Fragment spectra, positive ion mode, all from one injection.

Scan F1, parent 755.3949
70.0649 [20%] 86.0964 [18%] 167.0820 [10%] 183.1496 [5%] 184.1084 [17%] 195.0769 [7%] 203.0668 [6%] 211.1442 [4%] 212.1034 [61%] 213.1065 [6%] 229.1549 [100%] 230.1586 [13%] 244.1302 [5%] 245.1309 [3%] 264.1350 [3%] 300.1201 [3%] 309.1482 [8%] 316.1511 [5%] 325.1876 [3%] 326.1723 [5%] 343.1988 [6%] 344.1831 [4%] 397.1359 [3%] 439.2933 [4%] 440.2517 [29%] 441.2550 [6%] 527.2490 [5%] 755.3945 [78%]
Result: Ion C33H55N8O12+, likely [M+H]+ of C33H54N8O12; structure open. Estimated probability 0.96. Observed at 252 s.
Peaks:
70.0649: C4H8N+
86.0964: C5H12N+
167.0820: C8H11N2O2+
184.1084: C8H14N3O2+
195.0769: C9H11N2O3+
212.1034: C9H14N3O3+
229.1549: C11H21N2O3+
244.1302: C11H14N7+
309.1482: C20H21O3+
326.1723: C16H20N7O+
527.2490: C26H39O11+
755.3945: C33H55N8O12+ precursor

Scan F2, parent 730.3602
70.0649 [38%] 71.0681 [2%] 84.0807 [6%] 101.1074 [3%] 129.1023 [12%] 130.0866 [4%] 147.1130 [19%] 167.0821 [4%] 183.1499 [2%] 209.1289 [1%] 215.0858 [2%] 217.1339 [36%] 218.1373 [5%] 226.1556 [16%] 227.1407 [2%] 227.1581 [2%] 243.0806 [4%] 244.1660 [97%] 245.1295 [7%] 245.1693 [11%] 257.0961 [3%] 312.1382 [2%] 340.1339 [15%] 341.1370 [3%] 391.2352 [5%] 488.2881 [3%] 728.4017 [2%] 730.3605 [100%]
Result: Ion C35H52N7O8S+, likely [M+H]+ of C35H51N7O8S; structure open. Likely class: Carboxylic acids and derivatives. Estimated probability 0.99. Observed at 257 s.
Peaks:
70.0649: C4H8N+
84.0807: C5H10N+
129.1023: C6H13N2O+
130.0866: C6H12NO2+
147.1130: C6H15N2O2+
167.0821: C8H11N2O2+
217.1339: C13H17N2O+
244.1660: C11H22N3O3+
730.3605: C35H52N7O8S+ precursor

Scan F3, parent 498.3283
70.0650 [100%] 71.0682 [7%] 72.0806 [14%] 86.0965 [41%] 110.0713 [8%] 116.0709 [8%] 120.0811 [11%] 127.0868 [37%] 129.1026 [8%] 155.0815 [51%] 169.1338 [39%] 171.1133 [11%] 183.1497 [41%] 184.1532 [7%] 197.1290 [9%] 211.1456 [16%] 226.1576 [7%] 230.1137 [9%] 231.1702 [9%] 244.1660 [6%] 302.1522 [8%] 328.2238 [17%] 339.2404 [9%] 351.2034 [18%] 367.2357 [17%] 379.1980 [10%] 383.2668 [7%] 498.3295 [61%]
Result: Ion C24H44N5O6+, likely [M+H]+ of C24H43N5O6; structure open. Likely class: Polypeptides. Estimated probability 0.97. Observed at 258 s.
Peaks:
70.0650: C4H8N+
72.0806: C4H10N+
86.0965: C5H12N+
110.0713: C5H8N3+
116.0709: C5H10NO2+
127.0868: C6H11N2O+
129.1026: C6H13N2O+
155.0815: C7H11N2O2+
169.1338: C9H17N2O+
171.1133: C8H15N2O2+
197.1290: C10H17N2O2+
226.1576: C16H20N+
230.1137: C9H16N3O4+
231.1702: C11H23N2O3+
244.1660: C11H22N3O3+
498.3295: C24H44N5O6+ precursor

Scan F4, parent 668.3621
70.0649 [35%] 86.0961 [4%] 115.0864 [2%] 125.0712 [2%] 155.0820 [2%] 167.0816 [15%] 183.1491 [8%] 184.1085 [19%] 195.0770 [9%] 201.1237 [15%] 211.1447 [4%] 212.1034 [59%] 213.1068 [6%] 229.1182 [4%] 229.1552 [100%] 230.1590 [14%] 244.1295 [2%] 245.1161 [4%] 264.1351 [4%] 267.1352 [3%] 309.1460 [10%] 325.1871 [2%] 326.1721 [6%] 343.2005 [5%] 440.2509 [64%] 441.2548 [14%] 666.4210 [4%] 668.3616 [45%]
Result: Ion C30H50N7O10+, likely [M+H]+ of C30H49N7O10; structure open. Estimated probability 0.98. Observed at 258 s.
Peaks:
70.0649: C4H8N+
167.0816: C8H11N2O2+
184.1085: C8H14N3O2+
195.0770: C9H11N2O3+
201.1237: C9H17N2O3+
212.1034: C9H14N3O3+
229.1552: C11H21N2O3+
309.1460: C16H17N6O+
343.2005: C20H27N2O3+
668.3616: C30H50N7O10+ precursor

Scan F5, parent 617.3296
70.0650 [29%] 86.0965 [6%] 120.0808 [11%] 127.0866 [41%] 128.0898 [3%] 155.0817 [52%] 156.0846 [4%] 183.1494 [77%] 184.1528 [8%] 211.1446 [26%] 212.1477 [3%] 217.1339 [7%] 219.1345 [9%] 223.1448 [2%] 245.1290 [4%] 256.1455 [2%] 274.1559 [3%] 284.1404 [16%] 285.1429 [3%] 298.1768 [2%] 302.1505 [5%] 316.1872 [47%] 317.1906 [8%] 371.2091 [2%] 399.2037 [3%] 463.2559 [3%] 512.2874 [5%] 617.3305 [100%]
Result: Ion C30H45N6O8+, likely [M+H]+ of C30H44N6O8; structure open. Estimated probability 0.99. Observed at 260 s.
Peaks:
70.0650: C4H8N+
86.0965: C5H12N+
127.0866: C6H11N2O+
155.0817: C7H11N2O2+
217.1339: C13H17N2O+
245.1290: C14H17N2O2+
284.1404: C18H20O3+•
316.1872: C14H26N3O5+
512.2874: C27H38N5O5+
617.3305: C30H45N6O8+ precursor
Structure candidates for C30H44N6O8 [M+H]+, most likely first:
CC(C)CC(NC(=O)C1CCCN1C(=O)C(Cc1ccccc1)NC(=O)C1CCCN1C(=O)CN)C(=O)NC(CO)C(=O)O (in silico): 0.08
CCC(C)C(NC(=O)C1CCCN1C(=O)C(Cc1ccccc1)NC(=O)C1CCCN1C(=O)CN)C(=O)NC(CO)C(=O)O (in silico): 0.08
not listed: 0.84

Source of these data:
Species: Burkholderia
Acquired on: impact
This injection: strain: Burkholderia thailandensis E264; extract: solid-phase extraction; medium: LB; time: 24 h
Data set: Burkholderia trimethoprim LB
Accession: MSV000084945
